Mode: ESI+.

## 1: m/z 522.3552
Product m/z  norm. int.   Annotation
60.0812      54           C3H10N+
86.0966      181          C5H12N+
104.1071     677          C5H14NO+
105.1104     23
124.9999     72           C2H6O4P+
184.0735     999          C5H15NO4P+
185.0772     35
504.3438     31
522.3563     72           C26H53NO7P+ (precursor)
Assignment: [M+H]+ of LPC 18:1, C26H52NO7P (rule-based lipid annotation). RT = 6.7 min

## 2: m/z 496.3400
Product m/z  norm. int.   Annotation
57.0704      75           C4H9+
60.0812      49           C3H10N+
62.0605      143          C2H8NO+
69.0702      13
71.0859      72           C5H11+
81.0701      35
83.0857      31
85.1014      42           C6H13+
86.0965      182          C5H12N+
95.0856      39
97.1013      29
98.9842      11
104.1070     793          C5H14NO+
105.1111     12
109.1014     32
124.9995     50           C2H6O4P+
155.0102     69           C3H8O5P+
184.0735     999          C5H15NO4P+
185.0776     11
313.2742     27
324.3260     52           C21H42NO+
355.3210     532          C22H43O3+
356.3260     51
478.3280     50           C24H49NO6P+ (loss of H2O)
490.3884     11
496.3385     106          C24H51NO7P+ (precursor)
Assignment: Composition C24H51NO7P+; not identified further. Likely class: Glycerophospholipids. RT = 7.0 min

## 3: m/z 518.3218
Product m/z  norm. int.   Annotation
57.0704      18           C4H9+
71.0859      17           C5H11+
85.1013      11
86.0966      164          C5H12N+
95.0857      12           C7H11+
104.1071     999          C5H14NO+
105.1103     15
146.9819     185          C2H5NaO4P+
172.9526     15
228.9783     11
313.2737     85           C19H37O3+
459.2487     410          C21H41NaO7P+ (loss of C3H9N)
460.2526     29
477.2293     27
518.3223     81           C24H50NNaO7P+ (precursor)
Assignment: C24H50NO7P, seen as [M+Na]+: LPC 16:0. The spectrum gives chain length, not branching or attachment site. (lysophosphatidylcholine). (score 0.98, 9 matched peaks). RT = 6.7 min

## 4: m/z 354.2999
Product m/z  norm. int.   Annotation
68.0889      59
81.0697      77           C6H9+
98.0968      65           C6H12N+
103.0755     72           C5H11O2+
308.2945     142          C20H38NO+ (loss of CH2O2)
354.3012     999          C21H40NO3+ (precursor)
Assignment: Composition C21H40NO3+; not identified further. RT = 6.8 min.
Possible structures for C21H39NO3 [M+H]+ (probability): 11% 1,3,4,4-tetrabutyl-5-oxopyrrolidine-2-carboxylic acid, CCCCC1C(C(=O)O)N(CCCC)C(=O)C1(CCCC)CCCC; 89% none of these

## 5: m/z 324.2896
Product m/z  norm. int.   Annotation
53.9499      12
57.0702      17
62.0605      999          C2H8NO+
67.0546      70           C5H7+
69.0702      29
81.0699      95           C6H9+
83.0858      21
95.0857      113          C7H11+
97.1014      13
107.0856     47           C8H11+
109.1013     59           C8H13+
121.1016     14
135.1166     18
245.2270     14
263.2382     17
307.2629     27
324.2903     141          C20H38NO2+ (precursor)
Assignment: [M+H]+ of NAE 18:2, C20H37NO2. RT = 6.9 min

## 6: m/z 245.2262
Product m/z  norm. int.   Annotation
57.0704      82           C4H9+
67.0548      61           C5H7+
79.0548      70           C6H7+
81.0704      77           C6H9+
91.0544      270          C7H7+
93.0701      89           C7H9+
95.0861      72           C7H11+
105.0700     116          C8H9+
119.0856     147          C9H11+
121.1014     113          C9H13+
133.1005     415          C10H13+
147.1172     334          C11H15+ (loss of C7H14)
149.1324     61           C11H17+ (loss of C7H12)
161.1326     259          C12H17+ (loss of C6H12)
163.1484     77           C12H19+ (loss of C6H10)
235.8955     82
245.2265     999          C18H29+ (precursor)
Assignment: Composition C18H29+; not identified further. RT = 6.7 min.
Possible structures for C18H30O [M+H-H2O]+ (probability): 44% octadeca-7,9,12,15-tetraen-6-ol, CCC=CCC=CCC=CC=CC(O)CCCCC; 6% octadeca-3,6,10,12-tetraen-9-ol, CCC=CCC=CCC(O)C=CC=CCCCCC; 4% octadeca-4,6,9,12-tetraen-3-ol, CCCCCC=CCC=CCC=CC=CC(O)CC; 46% none of these

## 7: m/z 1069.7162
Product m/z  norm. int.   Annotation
60.0812      17
86.0966      159          C5H12N+
104.1071     999          C5H14NO+
105.1107     12
146.9819     122          C2H5NaO4P+
341.3055     53
487.2798     275
488.2834     21
546.3536     223
547.3577     14
Assignment: Composition C52H108N2NaO14P2+; not identified further. Likely class: Glycerophospholipids. RT = 6.8 min

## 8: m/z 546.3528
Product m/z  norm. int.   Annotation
57.0704      22
60.0813      15
71.0859      23
85.1013      14
86.0966      171          C5H12N+
95.0856      13
104.1070     999          C5H14NO+
105.1103     20
146.9818     197          C2H5NaO4P+
184.0734     25
341.3054     77           C21H41O3+
487.2798     330          C23H45NaO7P+ (loss of C3H9N)
488.2834     32
546.3533     65           C26H54NNaO7P+ (precursor)
Assignment: Composition C26H54NNaO7P+; not identified further. Likely class: Glycerophospholipids. RT = 6.7 min

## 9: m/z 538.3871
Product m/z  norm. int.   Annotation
60.0814      58           C3H10N+
86.0966      193          C5H12N+
104.1071     834          C5H14NO+
105.1102     11
124.9998     70           C2H6O4P+
184.0735     999          C5H15NO4P+
185.0763     11
215.9571     11
271.9835     25
355.3198     11
520.3760     44           C27H55NO6P+ (loss of H2O)
538.3850     86           C27H57NO7P+ (precursor)
Assignment: Lipid: LPC 19:0 (C27H56NO7P, [M+H]+). RT = 7.1 min

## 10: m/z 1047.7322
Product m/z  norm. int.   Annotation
60.0812      43           C3H10N+
70.0656      10
71.0734      14
84.0448      12
86.0966      172          C5H12N+
104.1071     999          C5H14NO+
105.1104     11
125.0002     36
184.0735     989          C5H15NO4P+
239.8701     11
506.3561     76
524.3715     358
525.3730     45
Assignment: Composition C52H109N2O14P2+; not identified further. Likely class: Glycerophospholipids. RT = 6.8 min

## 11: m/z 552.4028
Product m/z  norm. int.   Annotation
55.8962      17
60.0814      17
79.0952      21
86.0966      214          C5H12N+
104.1071     839          C5H14NO+
114.0868     21
124.9998     56           C2H6O4P+
137.1766     29
162.0472     24
184.0735     999          C5H15NO4P+
201.0482     26
220.0669     23
299.6898     27
335.3352     24
534.3868     31
552.4031     50           C28H59NO7P+ (precursor)
Assignment: lysophosphatidylcholine; LPC 20:0; C28H58NO7P; [M+H]+. The spectrum gives chain length, not branching or attachment site. RT = 7.4 min

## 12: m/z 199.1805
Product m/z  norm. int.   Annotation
72.0448      24
74.0968      999          C4H12N+
100.0758     284          C5H10NO+ (loss of C6H13N)
117.9596     51
136.1377     20
199.1805     319          C11H23N2O+ (precursor)
Assignment: C11H23N2O+; most likely C11H22N2O as [M+H]+. No structure assigned. Likely class: Organic carbonic acids and derivatives. RT = 7.1 min.
Possible structures for C11H22N2O [M+H]+ (probability): 20% 3-cyclohexyl-1,1-diethylurea, CCN(CC)C(=O)NC1CCCCC1; 80% none of these

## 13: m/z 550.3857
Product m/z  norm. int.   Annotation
60.0812      50           C3H10N+
86.0966      193          C5H12N+
104.1070     804          C5H14NO+
105.1102     35
124.9999     71           C2H6O4P+
184.0735     999          C5H15NO4P+
185.0766     17
207.9984     13
462.2669     18
532.3759     35
550.3854     53           C28H57NO7P+ (precursor)
Assignment: Lipid: LPC 20:1 (C28H56NO7P, [M+H]+). RT = 6.9 min

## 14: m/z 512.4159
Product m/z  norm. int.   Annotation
87.0443      18
89.0598      999          C4H9O2+
90.0634      18
91.0757      12
91.9314      13
101.9234     10
104.1078     13
105.1106     11
133.0860     672          C6H13O3+
134.0891     10
177.1127     173          C8H17O4+
184.0733     11
195.1228     13
215.7748     10
239.1499     40
283.1761     22
327.2017     260          C14H31O8+
328.2062     12
447.3501     12
473.0641     11
Assignment: C26H58NO8+; most likely C26H54O8 as [M+NH4]+. No structure assigned. Likely class: Organooxygen compounds. RT = 6.9 min.
Possible structures for C26H54O8 [M+NH4]+ (probability): 30% Dodecylheptaglycol, CCCCCCCCCCCCOCCOCCOCCOCCOCCOCCOCCO; 5% CCCCCCCCCCC(C)OCCOCCOCCOCCOCCOCCOCCO (in silico); 65% none of these

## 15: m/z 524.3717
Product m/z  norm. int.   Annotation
60.0813      60           C3H10N+
86.0966      197          C5H12N+
104.1071     806          C5H14NO+
105.1104     17
125.0000     76           C2H6O4P+
184.0735     999          C5H15NO4P+
185.0770     27
258.1111     11
341.3058     19
506.3617     46           C26H53NO6P+ (loss of H2O)
524.3713     90           C26H55NO7P+ (precursor)
Assignment: LPC 18:0, C26H54NO7P, [M+H]+; lysophosphatidylcholine by its class-specific fragments. RT = 7.2 min

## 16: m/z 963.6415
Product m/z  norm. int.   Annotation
57.0704      42           C4H9+
62.0605      231          C2H8NO+
71.0859      36
81.0700      10
83.0855      17
85.1014      32
86.0965      21
95.0856      40
97.1011      22
109.1011     20
155.0107     64           C3H8O5P+
198.0527     24
216.0631     28
310.3102     83           C20H40NO+
341.3055     999          C21H41O3+
342.3081     75
421.2721     56
464.3136     162          C23H47NO6P+
465.3174     17
482.3245     176          C23H49NO7P+
Assignment: Composition C46H97N2O14P2+; not identified further. Likely class: Glycerophospholipids. RT = 6.7 min

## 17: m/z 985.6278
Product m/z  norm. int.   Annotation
69.0704      37
70.0655      170          C4H8N+
72.0811      55           C4H10N+
84.0446      53           C4H6NO+
84.0810      70           C5H10N+
86.0966      198          C5H12N+
120.0808     43           C8H10N+
120.9662     90
129.1026     86           C6H13N2O+
156.8652     45
193.8892     41
195.0032     43
243.1362     44
251.2700     42
341.3058     266
443.2540     191
461.2650     999
462.2636     49
504.3065     611          C23H48NNaO7P+
516.6864     41
611.7658     43
954.4492     48
Assignment: Composition C46H96N2NaO14P2+; not identified further. Likely class: Glycerophospholipids. RT = 6.7 min

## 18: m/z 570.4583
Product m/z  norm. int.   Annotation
73.0653      10
87.0442      41           C4H7O2+
89.0599      999          C4H9O2+
90.0634      10
133.0861     601          C6H13O3+
177.1125     173          C8H17O4+
283.1736     24
327.2013     12
371.2290     159          C16H35O9+
465.2365     15
483.2489     16
Assignment: C29H64NO9+; most likely C29H60O9 as [M+NH4]+. No structure assigned. Likely class: Organooxygen compounds. RT = 7.2 min.
Possible structures for C29H60O9 [M+NH4]+ (probability): 26% CCCCCCCCCCCC(C)OCCOCCOCCOCCOCCOCCOCCOCCO; 14% CCCCCCCCCCCCCOCCOCCOCCOCCOCCOCCOCCOCCO; 4% CCCCCCCCCCC(CC)OCCOCCOCCOCCOCCOCCOCCOCCO (in silico); 3% CCCCCCC(CCCCCC)OCCOCCOCCOCCOCCOCCOCCOCCO (in silico); 53% none of these

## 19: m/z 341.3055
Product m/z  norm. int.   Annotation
55.0546      21           C4H7+
57.0340      76           C3H5O+
57.0704      337          C4H9+
60.0448      32
67.0545      46           C5H7+
69.0702      42           C5H9+
71.0859      315          C5H11+
81.0701      123          C6H9+
83.0859      44           C6H11+
85.1014      207          C6H13+
89.0600      22
95.0858      174          C7H11+
97.1014      92           C7H13+
109.1012     46           C8H13+
109.8805     20
123.1167     21           C9H15+
341.3057     999          C21H41O3+ (precursor)
Assignment: Composition C21H41O3+; not identified further. Likely class: Glycerolipids. RT = 7.1 min

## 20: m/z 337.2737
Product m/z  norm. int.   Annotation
55.0548      274          C4H7+
57.0341      231          C3H5O+
57.0704      89           C4H9+
67.0546      652          C5H7+
69.0702      431          C5H9+
79.0544      148          C6H7+
81.0701      833          C6H9+
83.0857      335          C6H11+
91.0543      101          C7H7+
93.0699      214          C7H9+
95.0856      802          C7H11+
97.0648      59           C6H9O+
97.1013      221          C7H13+
105.0700     84           C8H9+
107.0857     156          C8H11+
109.1013     344          C8H13+
111.0805     52           C7H11O+
119.0857     108          C9H11+
121.1014     171          C9H13+
123.1171     155          C9H15+
133.1015     132          C10H13+
135.1170     73           C10H15+
137.1326     79           C10H17+
147.1171     97           C11H15+
149.1324     73           C11H17+
161.1325     74           C12H17+
263.2377     51           C18H31O+ (loss of C3H6O2)
337.2739     999          C21H37O3+ (precursor)
Assignment: Composition C21H37O3+; not identified further. RT = 6.8 min

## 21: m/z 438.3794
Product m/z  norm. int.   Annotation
57.0704      15
89.0599      999
107.0704     13
133.0861     596
151.0968     57           C6H15O4+
177.1123     69
195.1227     37
239.1493     601          C10H23O6+
239.1742     20
240.1519     12
319.1961     17
Assignment: C23H52NO6+; most likely C23H48O6 as [M+NH4]+. No structure assigned. Likely class: Organooxygen compounds. RT = 7.3 min.
Possible structures for C23H48O6 [M+NH4]+ (probability): 14% 2-[2-[2-[2-(2-tridecoxyethoxy)ethoxy]ethoxy]ethoxy]ethanol, CCCCCCCCCCCCCOCCOCCOCCOCCOCCO; 9% CCCCCCCCCCCC(C)OCCOCCOCCOCCOCCO (in silico); 3% CCCCCCCC(CCCCC)OCCOCCOCCOCCOCCO; 74% none of these

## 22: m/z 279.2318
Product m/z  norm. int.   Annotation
67.0546      614          C5H7+
69.0702      73           C5H9+
81.0700      999          C6H9+
93.0698      95           C7H9+
95.0857      968          C7H11+
105.0702     40
107.0855     67           C8H11+
109.1012     696          C8H13+
121.1011     70           C9H13+
123.1171     444          C9H15+
130.1568     39
135.1170     48           C10H15+
137.1324     235          C10H17+
149.0235     49
173.1341     52
279.2318     440          C18H31O2+ (precursor)
Assignment: Composition C18H31O2+; not identified further. Likely class: Fatty Acyls. RT = 7.4 min

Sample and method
Source: Mus musculus
Acquired on: Q Exactive
Method: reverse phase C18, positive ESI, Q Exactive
Extract: methanol-water (1:1)
Project: ABX 3D Mouse Plates 1-16
Accession: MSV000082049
